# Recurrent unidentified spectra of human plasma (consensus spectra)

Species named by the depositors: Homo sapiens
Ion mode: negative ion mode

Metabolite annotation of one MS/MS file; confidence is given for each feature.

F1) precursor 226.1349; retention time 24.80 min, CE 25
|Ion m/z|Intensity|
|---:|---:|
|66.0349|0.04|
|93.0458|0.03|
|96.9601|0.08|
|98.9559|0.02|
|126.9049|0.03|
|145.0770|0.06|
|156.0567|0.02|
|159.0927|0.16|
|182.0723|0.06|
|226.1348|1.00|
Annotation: C14H16N3-; most likely C14H17N3 as [M-H]-. No structure assigned. Confidence 0.99.
Assigned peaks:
- 226.1348 precursor
- 182.0723 C11H8N3-
- 159.0927 C10H11N2-
- 156.0567 C9H6N3-
- 145.0770 C9H9N2-
- 93.0458 C5H5N2-
- 66.0349 C4H4N-

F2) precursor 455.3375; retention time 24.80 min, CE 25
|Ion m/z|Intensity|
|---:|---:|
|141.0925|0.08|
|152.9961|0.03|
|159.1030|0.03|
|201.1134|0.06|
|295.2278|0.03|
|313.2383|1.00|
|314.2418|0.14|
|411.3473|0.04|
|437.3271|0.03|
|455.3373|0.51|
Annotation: C26H47O6-; most likely C26H48O6 as [M-H]-. No structure assigned. Confidence 0.94.
Assigned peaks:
- 455.3373 precursor
- 313.2383 C18H33O4-
- 201.1134 C10H17O4-
- 141.0925 C8H13O2-

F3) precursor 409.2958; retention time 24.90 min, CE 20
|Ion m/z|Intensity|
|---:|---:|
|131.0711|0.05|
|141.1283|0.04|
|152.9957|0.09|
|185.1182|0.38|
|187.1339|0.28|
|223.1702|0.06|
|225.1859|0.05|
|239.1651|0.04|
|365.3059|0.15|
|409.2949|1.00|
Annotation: C24H41O5-; most likely C24H42O5 as [M-H]-. No structure assigned. Confidence 0.97.
Assigned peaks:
- 409.2949 precursor
- 365.3059 C23H41O3-
- 239.1651 C14H23O3-
- 225.1859 C14H25O2-
- 223.1702 C14H23O2-
- 187.1339 C10H19O3-
- 185.1182 C10H17O3-
- 141.1283 C9H17O-
- 131.0711 C6H11O3-
Possible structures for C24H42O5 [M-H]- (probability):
- 3-(3-hydroxytetradec-2-enoyloxy)dec-2-enoic acid, CCCCCCCCCCCC(O)=CC(=O)OC(=CC(=O)O)CCCCCCC (0.11)
- CCCCCCCCC12CCCCC1(CCCCCCCC)C(=O)OOOC2=O (0.06)
- something else (0.83)

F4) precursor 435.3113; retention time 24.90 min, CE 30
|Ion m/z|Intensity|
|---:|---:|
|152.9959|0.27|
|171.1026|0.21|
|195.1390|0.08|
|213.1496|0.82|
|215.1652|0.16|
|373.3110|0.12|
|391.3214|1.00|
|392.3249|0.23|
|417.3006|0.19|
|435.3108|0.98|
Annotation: C26H43O5-; most likely C26H44O5 as [M-H]-. No structure assigned. Confidence 0.96.
Assigned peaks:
- 435.3108 precursor
- 417.3006 C26H41O4-
- 391.3214 C25H43O3-
- 373.3110 C25H41O2-
- 215.1652 C12H23O3-
- 213.1496 C12H21O3-
- 195.1390 C12H19O2-
- 171.1026 C9H15O3-

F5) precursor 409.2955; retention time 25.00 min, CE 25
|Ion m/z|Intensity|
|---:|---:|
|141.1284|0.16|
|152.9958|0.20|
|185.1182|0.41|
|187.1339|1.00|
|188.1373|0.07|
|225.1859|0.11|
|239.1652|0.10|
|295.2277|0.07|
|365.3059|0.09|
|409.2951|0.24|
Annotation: C24H41O5-; most likely C24H42O5 as [M-H]-. No structure assigned. Confidence 0.97.
Assigned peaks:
- 409.2951 precursor
- 365.3059 C23H41O3-
- 295.2277 C18H31O3-
- 239.1652 C14H23O3-
- 225.1859 C14H25O2-
- 187.1339 C10H19O3-
- 185.1182 C10H17O3-
- 141.1284 C9H17O-
Possible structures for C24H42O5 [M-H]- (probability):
- 3-(3-hydroxytetradec-2-enoyloxy)dec-2-enoic acid, CCCCCCCCCCCC(O)=CC(=O)OC(=CC(=O)O)CCCCCCC (0.11)
- CCCCCCCCC12CCCCC1(CCCCCCCC)C(=O)OOOC2=O (0.06)
- something else (0.83)

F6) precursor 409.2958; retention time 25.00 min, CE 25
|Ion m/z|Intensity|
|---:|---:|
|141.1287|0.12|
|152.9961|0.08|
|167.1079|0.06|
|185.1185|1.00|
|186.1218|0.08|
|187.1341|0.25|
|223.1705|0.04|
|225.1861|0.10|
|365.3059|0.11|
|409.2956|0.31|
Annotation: C24H41O5-; most likely C24H42O5 as [M-H]-. No structure assigned. Confidence 0.97.
Assigned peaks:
- 409.2956 precursor
- 365.3059 C23H41O3-
- 225.1861 C14H25O2-
- 223.1705 C14H23O2-
- 187.1341 C10H19O3-
- 185.1185 C10H17O3-
- 167.1079 C10H15O2-
- 141.1287 C9H17O-
Possible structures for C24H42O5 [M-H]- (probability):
- 3-(3-hydroxytetradec-2-enoyloxy)dec-2-enoic acid, CCCCCCCCCCCC(O)=CC(=O)OC(=CC(=O)O)CCCCCCC (0.11)
- CCCCCCCCC12CCCCC1(CCCCCCCC)C(=O)OOOC2=O (0.06)
- something else (0.83)

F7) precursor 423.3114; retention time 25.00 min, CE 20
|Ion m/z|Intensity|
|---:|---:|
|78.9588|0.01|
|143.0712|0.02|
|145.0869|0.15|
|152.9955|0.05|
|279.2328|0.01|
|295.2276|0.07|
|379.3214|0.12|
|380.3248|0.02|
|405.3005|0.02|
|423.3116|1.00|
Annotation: C25H43O5-; most likely C25H44O5 as [M-H]-. No structure assigned. Confidence 0.74.
Assigned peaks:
- 423.3116 precursor
- 405.3005 C25H41O4-
- 379.3214 C24H43O3-
- 295.2276 C18H31O3-
- 279.2328 C18H31O2-
- 145.0869 C7H13O3-
- 143.0712 C7H11O3-

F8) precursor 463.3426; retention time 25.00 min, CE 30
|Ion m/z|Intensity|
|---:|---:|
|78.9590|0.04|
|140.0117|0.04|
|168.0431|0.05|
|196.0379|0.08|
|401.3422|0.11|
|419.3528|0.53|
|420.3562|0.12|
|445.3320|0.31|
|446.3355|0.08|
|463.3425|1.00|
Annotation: C28H47O5-; most likely C28H48O5 as [M-H]-. No structure assigned. Confidence 1.00.
Assigned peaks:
- 463.3425 precursor
- 445.3320 C28H45O4-
- 419.3528 C27H47O3-
- 401.3422 C27H45O2-
- 196.0379 C9H8O5-•

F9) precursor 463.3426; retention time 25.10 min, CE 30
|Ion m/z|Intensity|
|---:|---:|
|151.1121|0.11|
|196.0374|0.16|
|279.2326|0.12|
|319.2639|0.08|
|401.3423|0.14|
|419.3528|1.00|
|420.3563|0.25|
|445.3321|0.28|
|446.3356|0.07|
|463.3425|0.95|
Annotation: C28H47O5-; most likely C28H48O5 as [M-H]-. No structure assigned. Confidence 0.99.
Assigned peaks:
- 463.3425 precursor
- 445.3321 C28H45O4-
- 419.3528 C27H47O3-
- 401.3423 C27H45O2-
- 319.2639 C21H35O2-
- 279.2326 C18H31O2-
- 196.0374 C9H8O5-•
- 151.1121 C10H15O-

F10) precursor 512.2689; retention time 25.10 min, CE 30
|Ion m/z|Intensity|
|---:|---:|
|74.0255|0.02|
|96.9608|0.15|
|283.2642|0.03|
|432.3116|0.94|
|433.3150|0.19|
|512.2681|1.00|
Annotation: Sulfoglycolithocholic acid, CC(CCC(=O)NCC(=O)O)C1CCC2C3CCC4CC(OS(=O)(=O)O)CCC4(C)C3CCC12C; C26H43NO7S, [M-H]-. No standard was run. Class: Steroids and steroid derivatives. Confidence 0.91.
Assigned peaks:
- 512.2681 precursor
- 432.3116 C26H42NO4-
- 96.9608 HO4S- hydrogen sulfate
Possible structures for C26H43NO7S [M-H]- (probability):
- Sulfoglycolithocholic acid, CC(CCC(=O)NCC(=O)O)C1CCC2C3CCC4CC(OS(=O)(=O)O)CCC4(C)C3CCC12C (0.91)
- something else (0.09)

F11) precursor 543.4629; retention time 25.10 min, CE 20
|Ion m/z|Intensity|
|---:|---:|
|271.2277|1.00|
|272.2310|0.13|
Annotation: Composition C32H63O6-; not identified further. Class: Fatty Acyls. Confidence 1.00.
Assigned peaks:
- 271.2277 C16H31O3-

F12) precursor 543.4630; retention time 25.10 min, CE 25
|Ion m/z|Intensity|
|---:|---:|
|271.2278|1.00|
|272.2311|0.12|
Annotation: Composition C32H63O6-; not identified further. Class: Fatty Acyls. Confidence 1.00.
Assigned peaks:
- 271.2278 C16H31O3-

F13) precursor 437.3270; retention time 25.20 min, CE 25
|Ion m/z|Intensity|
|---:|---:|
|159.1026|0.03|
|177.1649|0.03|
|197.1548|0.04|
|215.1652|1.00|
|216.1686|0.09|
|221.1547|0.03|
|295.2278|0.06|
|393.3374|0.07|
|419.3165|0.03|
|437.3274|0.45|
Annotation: C26H45O5-; most likely C26H46O5 as [M-H]-. No structure assigned. Confidence 0.96.
Assigned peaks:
- 437.3274 precursor
- 393.3374 C25H45O3-
- 295.2278 C18H31O3-
- 215.1652 C12H23O3-
- 197.1548 C12H21O2-

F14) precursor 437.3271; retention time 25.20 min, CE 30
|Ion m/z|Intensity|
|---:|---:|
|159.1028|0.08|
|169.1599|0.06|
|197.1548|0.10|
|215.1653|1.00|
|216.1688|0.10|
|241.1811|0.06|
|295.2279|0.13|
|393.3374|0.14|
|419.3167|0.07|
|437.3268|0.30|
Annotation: C26H45O5-; most likely C26H46O5 as [M-H]-. No structure assigned. Confidence 0.95.
Assigned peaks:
- 437.3268 precursor
- 419.3167 C26H43O4-
- 393.3374 C25H45O3-
- 295.2279 C18H31O3-
- 241.1811 C14H25O3-
- 215.1653 C12H23O3-
- 197.1548 C12H21O2-
- 169.1599 C11H21O-
- 159.1028 C8H15O3-

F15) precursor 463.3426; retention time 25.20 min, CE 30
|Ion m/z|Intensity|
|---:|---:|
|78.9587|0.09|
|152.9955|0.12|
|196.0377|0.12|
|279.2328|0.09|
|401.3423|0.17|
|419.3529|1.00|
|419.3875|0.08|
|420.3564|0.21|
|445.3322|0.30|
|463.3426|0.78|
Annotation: C28H47O5-; most likely C28H48O5 as [M-H]-. No structure assigned. Confidence 0.98.
Assigned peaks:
- 463.3426 precursor
- 445.3322 C28H45O4-
- 419.3529 C27H47O3-
- 401.3423 C27H45O2-
- 279.2328 C18H31O2-
- 196.0377 C9H8O5-•

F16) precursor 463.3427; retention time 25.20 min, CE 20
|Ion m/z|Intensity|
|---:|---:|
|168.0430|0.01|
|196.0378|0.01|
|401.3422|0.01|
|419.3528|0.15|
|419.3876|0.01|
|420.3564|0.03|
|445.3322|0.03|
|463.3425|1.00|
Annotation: C28H47O5-; most likely C28H48O5 as [M-H]-. No structure assigned. Confidence 0.96.
Assigned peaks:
- 463.3425 precursor
- 445.3322 C28H45O4-
- 419.3528 C27H47O3-
- 401.3422 C27H45O2-

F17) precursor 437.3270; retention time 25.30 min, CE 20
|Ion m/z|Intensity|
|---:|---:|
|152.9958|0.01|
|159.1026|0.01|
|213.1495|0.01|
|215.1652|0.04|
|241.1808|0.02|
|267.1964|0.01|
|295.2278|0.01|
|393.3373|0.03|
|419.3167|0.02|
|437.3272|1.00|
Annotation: C26H45O5-; most likely C26H46O5 as [M-H]-. No structure assigned. Confidence 0.98.
Assigned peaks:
- 437.3272 precursor
- 419.3167 C26H43O4-
- 393.3373 C25H45O3-
- 295.2278 C18H31O3-
- 267.1964 C16H27O3-
- 241.1808 C14H25O3-
- 215.1652 C12H23O3-
- 213.1495 C12H21O3-
- 159.1026 C8H15O3-

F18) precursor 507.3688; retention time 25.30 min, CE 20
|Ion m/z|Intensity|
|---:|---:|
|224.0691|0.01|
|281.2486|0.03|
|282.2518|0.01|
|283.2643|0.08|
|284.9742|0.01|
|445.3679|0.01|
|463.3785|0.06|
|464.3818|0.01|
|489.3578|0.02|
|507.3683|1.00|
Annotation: C30H51O6-; most likely C30H52O6 as [M-H]-. No structure assigned. Confidence 0.96.
Assigned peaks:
- 507.3683 precursor
- 489.3578 C30H49O5-
- 463.3785 C29H51O4-
- 445.3679 C29H49O3-
- 283.2643 C18H35O2-
- 281.2486 C18H33O2-

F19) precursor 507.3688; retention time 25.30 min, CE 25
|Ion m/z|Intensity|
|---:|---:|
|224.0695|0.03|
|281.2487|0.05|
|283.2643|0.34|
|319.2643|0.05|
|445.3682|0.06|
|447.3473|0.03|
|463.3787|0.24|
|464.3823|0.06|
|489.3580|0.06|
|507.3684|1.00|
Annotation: C30H51O6-; most likely C30H52O6 as [M-H]-. No structure assigned. Confidence 0.96.
Assigned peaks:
- 507.3684 precursor
- 489.3580 C30H49O5-
- 463.3787 C29H51O4-
- 447.3473 C28H47O4-
- 445.3682 C29H49O3-
- 319.2643 C21H35O2-
- 283.2643 C18H35O2-
- 281.2487 C18H33O2-
- 224.0695 C11H12O5-•

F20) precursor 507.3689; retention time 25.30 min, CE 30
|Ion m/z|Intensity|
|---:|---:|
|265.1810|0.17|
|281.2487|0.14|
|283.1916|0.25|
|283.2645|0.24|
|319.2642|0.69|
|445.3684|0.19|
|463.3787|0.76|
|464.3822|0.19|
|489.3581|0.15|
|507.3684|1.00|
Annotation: C30H51O6-; most likely C30H52O6 as [M-H]-. No structure assigned. Confidence 0.92.
Assigned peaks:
- 507.3684 precursor
- 489.3581 C30H49O5-
- 463.3787 C29H51O4-
- 445.3684 C29H49O3-
- 319.2642 C21H35O2-
- 283.2645 C18H35O2-
- 283.1916 C16H27O4-
- 281.2487 C18H33O2-
- 265.1810 C16H25O3-

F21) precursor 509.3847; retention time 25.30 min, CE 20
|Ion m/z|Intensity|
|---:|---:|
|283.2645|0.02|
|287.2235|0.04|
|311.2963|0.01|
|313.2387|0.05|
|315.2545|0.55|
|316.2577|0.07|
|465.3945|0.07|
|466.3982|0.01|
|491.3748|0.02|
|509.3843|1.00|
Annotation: C30H53O6-; most likely C30H54O6 as [M-H]-. No structure assigned. Confidence 0.84.
Assigned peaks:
- 509.3843 precursor
- 465.3945 C29H53O4-
- 315.2545 C18H35O4-
- 313.2387 C18H33O4-

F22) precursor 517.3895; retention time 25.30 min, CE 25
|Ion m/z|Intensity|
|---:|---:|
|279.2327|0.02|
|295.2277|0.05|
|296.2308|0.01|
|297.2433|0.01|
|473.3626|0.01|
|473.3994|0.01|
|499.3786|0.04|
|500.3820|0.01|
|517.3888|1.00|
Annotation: C32H53O5-; most likely C32H54O5 as [M-H]-. No structure assigned. Confidence 0.95.
Assigned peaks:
- 517.3888 precursor
- 499.3786 C32H51O4-
- 473.3994 C31H53O3-
- 473.3626 C30H49O4-
- 297.2433 C18H33O3-
- 295.2277 C18H31O3-
- 279.2327 C18H31O2-

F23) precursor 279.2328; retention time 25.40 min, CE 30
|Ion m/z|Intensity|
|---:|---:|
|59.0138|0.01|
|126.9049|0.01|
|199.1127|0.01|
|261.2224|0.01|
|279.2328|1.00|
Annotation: Composition C18H31O2-; not identified further. May be an in-source fragment. Confidence 1.00.
Assigned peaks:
- 279.2328 precursor
- 261.2224 C18H29O-
- 59.0138 C2H3O2-

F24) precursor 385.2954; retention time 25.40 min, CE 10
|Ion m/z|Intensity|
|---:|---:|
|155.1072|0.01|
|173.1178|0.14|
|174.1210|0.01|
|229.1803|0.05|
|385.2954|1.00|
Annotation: Composition C22H41O5-; not identified further. Confidence 1.00.
Assigned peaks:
- 385.2954 precursor
- 229.1803 C13H25O3-
- 173.1178 C9H17O3-

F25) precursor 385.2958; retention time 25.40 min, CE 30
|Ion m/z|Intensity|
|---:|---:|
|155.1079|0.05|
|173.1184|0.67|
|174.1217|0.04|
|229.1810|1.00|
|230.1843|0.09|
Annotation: Composition C22H41O5-; not identified further. Confidence 1.00.
Assigned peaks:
- 229.1810 C13H25O3-
- 173.1184 C9H17O3-
- 155.1079 C9H15O2-

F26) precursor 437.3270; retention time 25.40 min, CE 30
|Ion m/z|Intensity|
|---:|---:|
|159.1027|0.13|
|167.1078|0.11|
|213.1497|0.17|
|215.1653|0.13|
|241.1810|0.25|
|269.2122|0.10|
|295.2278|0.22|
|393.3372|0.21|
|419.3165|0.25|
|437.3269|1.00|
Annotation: C26H45O5-; most likely C26H46O5 as [M-H]-. No structure assigned. Confidence 0.98.
Assigned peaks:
- 437.3269 precursor
- 419.3165 C26H43O4-
- 393.3372 C25H45O3-
- 295.2278 C18H31O3-
- 269.2122 C16H29O3-
- 241.1810 C14H25O3-
- 215.1653 C12H23O3-
- 213.1497 C12H21O3-
- 167.1078 C10H15O2-
- 159.1027 C8H15O3-

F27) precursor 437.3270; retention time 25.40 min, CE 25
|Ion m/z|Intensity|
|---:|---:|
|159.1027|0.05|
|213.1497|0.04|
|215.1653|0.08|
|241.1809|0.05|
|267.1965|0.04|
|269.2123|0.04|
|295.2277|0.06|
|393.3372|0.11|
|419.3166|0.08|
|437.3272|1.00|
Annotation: C26H45O5-; most likely C26H46O5 as [M-H]-. No structure assigned. Confidence 0.99.
Assigned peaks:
- 437.3272 precursor
- 419.3166 C26H43O4-
- 393.3372 C25H45O3-
- 295.2277 C18H31O3-
- 269.2123 C16H29O3-
- 267.1965 C16H27O3-
- 241.1809 C14H25O3-
- 215.1653 C12H23O3-
- 213.1497 C12H21O3-
- 159.1027 C8H15O3-

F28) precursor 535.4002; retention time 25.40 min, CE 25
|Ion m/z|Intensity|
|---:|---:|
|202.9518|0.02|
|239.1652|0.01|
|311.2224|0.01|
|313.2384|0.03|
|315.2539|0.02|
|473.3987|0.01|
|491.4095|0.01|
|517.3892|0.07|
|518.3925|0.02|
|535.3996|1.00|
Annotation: Composition C32H55O6-; not identified further. Confidence 0.93.
Assigned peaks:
- 535.3996 precursor
- 517.3892 C32H53O5-
- 491.4095 C31H55O4-
- 473.3987 C31H53O3-
- 315.2539 C18H35O4-
- 313.2384 C18H33O4-
- 311.2224 C18H31O4-
- 239.1652 C14H23O3-

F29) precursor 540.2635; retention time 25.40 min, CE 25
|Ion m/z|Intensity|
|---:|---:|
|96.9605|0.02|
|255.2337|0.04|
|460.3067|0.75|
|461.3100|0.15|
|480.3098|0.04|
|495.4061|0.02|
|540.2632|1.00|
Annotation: C27H42NO8S-; most likely C27H43NO8S as [M-H]-. No structure assigned. Class: Steroids and steroid derivatives. Confidence 0.98.
Assigned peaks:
- 540.2632 precursor
- 460.3067 C27H42NO5-

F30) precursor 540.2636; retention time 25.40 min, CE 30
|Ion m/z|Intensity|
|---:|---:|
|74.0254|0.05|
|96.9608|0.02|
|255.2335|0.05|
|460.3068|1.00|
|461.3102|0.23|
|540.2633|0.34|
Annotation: C27H42NO8S-; most likely C27H43NO8S as [M-H]-. No structure assigned. Class: Steroids and steroid derivatives. Confidence 0.98.
Assigned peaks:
- 540.2633 precursor
- 460.3068 C27H42NO5-
- 255.2335 C16H31O2-
- 74.0254 C2H4NO2-

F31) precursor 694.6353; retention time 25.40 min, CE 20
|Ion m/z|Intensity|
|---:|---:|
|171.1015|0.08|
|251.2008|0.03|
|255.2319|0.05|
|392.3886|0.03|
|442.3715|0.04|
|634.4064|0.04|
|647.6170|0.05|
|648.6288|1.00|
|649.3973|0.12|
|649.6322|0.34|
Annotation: Composition C43H84NO5-; not identified further. Class: Sphingolipids. Confidence 0.98.
Assigned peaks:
- 648.6288 C42H82NO3-
- 255.2319 C16H31O2-
- 171.1015 C9H15O3-

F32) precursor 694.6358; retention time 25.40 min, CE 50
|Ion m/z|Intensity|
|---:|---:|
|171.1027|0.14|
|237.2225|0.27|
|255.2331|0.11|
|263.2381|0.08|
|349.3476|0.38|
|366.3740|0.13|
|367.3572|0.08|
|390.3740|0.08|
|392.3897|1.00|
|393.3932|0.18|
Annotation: Composition C43H84NO5-; not identified further. Class: Sphingolipids. Confidence 0.99.
Assigned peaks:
- 392.3897 C26H50NO-
- 390.3740 C26H48NO-
- 367.3572 C24H47O2-
- 366.3740 C24H48NO-
- 349.3476 C24H45O-
- 263.2381 C18H31O-
- 255.2331 C16H31O2-
- 237.2225 C16H29O-
- 171.1027 C9H15O3-

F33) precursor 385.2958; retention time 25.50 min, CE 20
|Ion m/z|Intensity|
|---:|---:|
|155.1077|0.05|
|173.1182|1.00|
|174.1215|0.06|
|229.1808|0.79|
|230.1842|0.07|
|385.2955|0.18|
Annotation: Composition C22H41O5-; not identified further. Confidence 1.00.
Assigned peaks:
- 385.2955 precursor
- 229.1808 C13H25O3-
- 173.1182 C9H17O3-
- 155.1077 C9H15O2-

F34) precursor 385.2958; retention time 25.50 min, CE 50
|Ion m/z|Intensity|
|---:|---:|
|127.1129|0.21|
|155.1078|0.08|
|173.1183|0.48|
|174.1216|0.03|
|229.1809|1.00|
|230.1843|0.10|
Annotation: Composition C22H41O5-; not identified further. Confidence 1.00.
Assigned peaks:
- 229.1809 C13H25O3-
- 173.1183 C9H17O3-
- 155.1078 C9H15O2-
- 127.1129 C8H15O-

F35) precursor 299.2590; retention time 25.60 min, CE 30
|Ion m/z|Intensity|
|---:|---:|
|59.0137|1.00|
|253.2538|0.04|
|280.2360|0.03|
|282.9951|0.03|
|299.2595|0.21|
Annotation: Composition C18H35O3-; not identified further. Class: Fatty Acyls. Confidence 0.99.
Assigned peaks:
- 299.2595 precursor
- 59.0137 C2H3O2-

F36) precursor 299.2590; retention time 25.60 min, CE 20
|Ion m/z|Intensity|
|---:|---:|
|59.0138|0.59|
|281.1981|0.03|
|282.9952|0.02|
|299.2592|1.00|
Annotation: Composition C18H35O3-; not identified further. Class: Fatty Acyls. Confidence 0.99.
Assigned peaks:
- 299.2592 precursor
- 59.0138 C2H3O2-

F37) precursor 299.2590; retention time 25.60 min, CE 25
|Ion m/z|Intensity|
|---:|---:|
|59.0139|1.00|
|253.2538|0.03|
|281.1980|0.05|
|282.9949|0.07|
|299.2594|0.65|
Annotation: Composition C18H35O3-; not identified further. Class: Fatty Acyls. Confidence 0.99.
Assigned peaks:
- 299.2594 precursor
- 59.0139 C2H3O2-

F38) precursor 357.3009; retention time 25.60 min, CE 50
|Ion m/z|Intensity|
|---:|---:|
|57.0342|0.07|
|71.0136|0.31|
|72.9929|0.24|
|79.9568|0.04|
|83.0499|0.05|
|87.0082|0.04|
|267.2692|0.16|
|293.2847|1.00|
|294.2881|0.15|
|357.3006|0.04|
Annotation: C21H41O4-; most likely C21H42O4 as [M-H]-. No structure assigned. Confidence 0.95.
Assigned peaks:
- 357.3006 precursor
- 293.2847 C20H37O-
- 267.2692 C18H35O-
- 87.0082 C3H3O3-
- 83.0499 C5H7O-
- 72.9929 C2HO3-
- 71.0136 C3H3O2-
- 57.0342 C3H5O-
Possible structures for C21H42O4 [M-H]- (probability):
- CCCCCCCCCCCCCCCCCC(O)CC(O)C(=O)O (in silico) (0.15)
- something else (0.85)
